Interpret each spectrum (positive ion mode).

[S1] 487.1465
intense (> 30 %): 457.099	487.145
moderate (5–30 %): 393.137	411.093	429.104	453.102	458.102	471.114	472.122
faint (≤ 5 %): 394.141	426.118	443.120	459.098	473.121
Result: Unassigned. It comes off at 413 s.

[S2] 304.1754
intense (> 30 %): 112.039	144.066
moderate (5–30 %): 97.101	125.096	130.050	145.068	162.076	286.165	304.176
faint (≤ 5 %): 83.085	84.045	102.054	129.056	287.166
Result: The ion is C14H26NO6+. It comes off at 409 s.
Peak assignments: 97.101 C7H13+; 112.039 C5H6NO2+ (loss of C9H20O4); 125.096 C8H13O+ (loss of C6H13NO5); 130.050 C5H8NO3+ (loss of C9H18O3); 144.066 C6H10NO3+ (loss of C8H16O3); 162.076 C6H12NO4+ (loss of C8H14O2); 286.165 C14H24NO5+ (loss of H2O); 304.176 precursor

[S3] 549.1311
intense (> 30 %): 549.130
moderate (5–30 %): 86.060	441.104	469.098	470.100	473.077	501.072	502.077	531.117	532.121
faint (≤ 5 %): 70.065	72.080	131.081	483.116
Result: Formula only (level 4): C18H19F3N8O9, [M+H]+. It comes off at 411 s.
Peak assignments: 70.065 C4H8N+; 72.080 C4H10N+; 86.060 C4H8NO+; 131.081 C5H11N2O2+; 469.098 C16H16FN7O9+•; 473.077 C15H12F3N8O7+ (loss of C3H8O2); 483.116 C17H17F2N8O7+ (loss of CH3FO2); 501.072 C16H12F3N8O8+ (loss of C2H8O); 531.117 C18H18F3N8O8+ (loss of H2O); 549.130 precursor

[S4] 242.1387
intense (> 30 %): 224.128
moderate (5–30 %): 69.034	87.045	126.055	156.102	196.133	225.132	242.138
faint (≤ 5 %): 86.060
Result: The ion is C12H20NO4+. It comes off at 372 s.
Peak assignments: 69.034 C4H5O+ (loss of C8H15NO3); 87.045 C4H7O2+ (loss of C8H13NO2); 126.055 C6H8NO2+ (loss of C6H12O2); 156.102 C8H14NO2+ (loss of C4H6O2); 196.133 C11H18NO2+ (loss of CH2O2); 224.128 C12H18NO3+ (loss of H2O); 242.138 precursor

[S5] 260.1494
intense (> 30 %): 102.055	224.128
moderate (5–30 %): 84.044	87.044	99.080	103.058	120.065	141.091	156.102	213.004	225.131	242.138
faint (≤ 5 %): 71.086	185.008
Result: Likely formula C12H21NO5 ([M+H]+, ion C12H22NO5+). It comes off at 372 s.
Peak assignments: 84.044 C4H6NO+ (loss of C8H16O4); 87.044 C4H7O2+ (loss of C8H15NO3); 99.080 C6H11O+ (loss of C6H11NO4); 102.055 C4H8NO2+ (loss of C8H14O3); 120.065 C4H10NO3+ (loss of C8H12O2); 141.091 C8H13O2+ (loss of C4H9NO3); 156.102 C8H14NO2+ (loss of C4H8O3); 224.128 C12H18NO3+ (loss of 2 H2O); 242.138 C12H20NO4+ (loss of H2O)

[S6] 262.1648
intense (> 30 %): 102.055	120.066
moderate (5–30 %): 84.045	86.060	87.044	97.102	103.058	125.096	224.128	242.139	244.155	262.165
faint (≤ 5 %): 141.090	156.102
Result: Likely formula C12H23NO5 ([M+H]+, ion C12H24NO5+). It comes off at 365 s.
Peak assignments: 86.060 C4H8NO+ (loss of C8H16O4); 87.044 C4H7O2+ (loss of C8H17NO3); 97.102 C7H13+ (loss of C5H11NO5); 102.055 C4H8NO2+ (loss of C8H16O3); 120.066 C4H10NO3+ (loss of C8H14O2); 125.096 C8H13O+ (loss of C4H11NO4); 141.090 C8H13O2+ (loss of C4H11NO3); 244.155 C12H22NO4+ (loss of H2O); 262.165 precursor

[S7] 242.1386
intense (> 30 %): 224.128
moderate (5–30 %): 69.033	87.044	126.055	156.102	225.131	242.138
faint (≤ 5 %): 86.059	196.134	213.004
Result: The ion is C12H20NO4+. It comes off at 370 s.
Peak assignments: 69.033 C4H5O+ (loss of C8H15NO3); 87.044 C4H7O2+ (loss of C8H13NO2); 126.055 C6H8NO2+ (loss of C6H12O2); 156.102 C8H14NO2+ (loss of C4H6O2); 224.128 C12H18NO3+ (loss of H2O); 242.138 precursor

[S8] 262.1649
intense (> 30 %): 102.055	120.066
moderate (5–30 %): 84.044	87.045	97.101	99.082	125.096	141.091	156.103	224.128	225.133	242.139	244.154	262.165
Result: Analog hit: Thr-C8:0 | CCCCCCCC(=O)NC(C(=O)O)C(C)O | [M+H]+ | delta +15.9949 | +O. 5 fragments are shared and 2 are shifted. That gives C12H23NO5 ([M+H]+). Treat the relationship as a lead only. It comes off at 367 s.
Peak assignments: 84.044 C4H6NO+ (loss of C8H18O4); 102.055 C4H8NO2+ (loss of C8H16O3); 120.066 C4H10NO3+ (loss of C8H14O2); 125.096 C8H13O+ (loss of C4H11NO4); 244.154 C12H22NO4+ (loss of H2O); 262.165 precursor

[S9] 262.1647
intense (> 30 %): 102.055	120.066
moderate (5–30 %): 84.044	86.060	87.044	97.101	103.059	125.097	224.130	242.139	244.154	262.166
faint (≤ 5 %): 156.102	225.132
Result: Likely formula C12H23NO5 ([M+H]+, ion C12H24NO5+). It comes off at 366 s.
Peak assignments: 84.044 C4H6NO+ (loss of C8H18O4); 86.060 C4H8NO+ (loss of C8H16O4); 87.044 C4H7O2+ (loss of C8H17NO3); 97.101 C7H13+ (loss of C5H11NO5); 102.055 C4H8NO2+ (loss of C8H16O3); 120.066 C4H10NO3+ (loss of C8H14O2); 156.102 C8H14NO2+ (loss of C4H10O3); 244.154 C12H22NO4+ (loss of H2O); 262.166 precursor

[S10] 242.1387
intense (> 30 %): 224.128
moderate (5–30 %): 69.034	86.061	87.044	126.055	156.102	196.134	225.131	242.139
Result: Likely formula C12H19NO4 ([M+H]+, ion C12H20NO4+). It comes off at 369 s.
Peak assignments: 69.034 C4H5O+ (loss of C8H15NO3); 86.061 C4H8NO+ (loss of C8H12O3); 87.044 C4H7O2+ (loss of C8H13NO2); 126.055 C6H8NO2+ (loss of C6H12O2); 156.102 C8H14NO2+ (loss of C4H6O2); 224.128 C12H18NO3+ (loss of H2O); 242.139 precursor

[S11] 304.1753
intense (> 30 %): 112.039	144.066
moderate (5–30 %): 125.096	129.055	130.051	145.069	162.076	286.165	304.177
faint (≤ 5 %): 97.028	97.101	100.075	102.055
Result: The ion is C14H26NO6+. It comes off at 408 s.
Peak assignments: 97.101 C7H13+; 102.055 C4H8NO2+; 112.039 C5H6NO2+ (loss of C9H20O4); 125.096 C8H13O+ (loss of C6H13NO5); 129.055 C6H9O3+ (loss of C8H17NO3); 130.051 C5H8NO3+ (loss of C9H18O3); 144.066 C6H10NO3+ (loss of C8H16O3); 162.076 C6H12NO4+ (loss of C8H14O2); 286.165 C14H24NO5+ (loss of H2O); 304.177 precursor

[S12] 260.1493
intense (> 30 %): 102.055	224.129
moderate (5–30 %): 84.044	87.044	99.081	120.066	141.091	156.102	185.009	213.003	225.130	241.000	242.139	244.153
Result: Likely formula C12H21NO5 ([M+H]+, ion C12H22NO5+). It comes off at 369 s.
Peak assignments: 84.044 C4H6NO+ (loss of C8H16O4); 87.044 C4H7O2+ (loss of C8H15NO3); 99.081 C6H11O+ (loss of C6H11NO4); 102.055 C4H8NO2+ (loss of C8H14O3); 120.066 C4H10NO3+ (loss of C8H12O2); 141.091 C8H13O2+ (loss of C4H9NO3); 156.102 C8H14NO2+ (loss of C4H8O3); 224.129 C12H18NO3+ (loss of 2 H2O); 242.139 C12H20NO4+ (loss of H2O)

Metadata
Organism or sample type: Burkholderia cenocepacia
Instrument: impact II
Extract: C18 SPE
Medium: M9 minimal medium
Strain: K56-2
Genotype: hmgA mutant (pyomelanin-producing)
Method: positive mode, impact II
Project: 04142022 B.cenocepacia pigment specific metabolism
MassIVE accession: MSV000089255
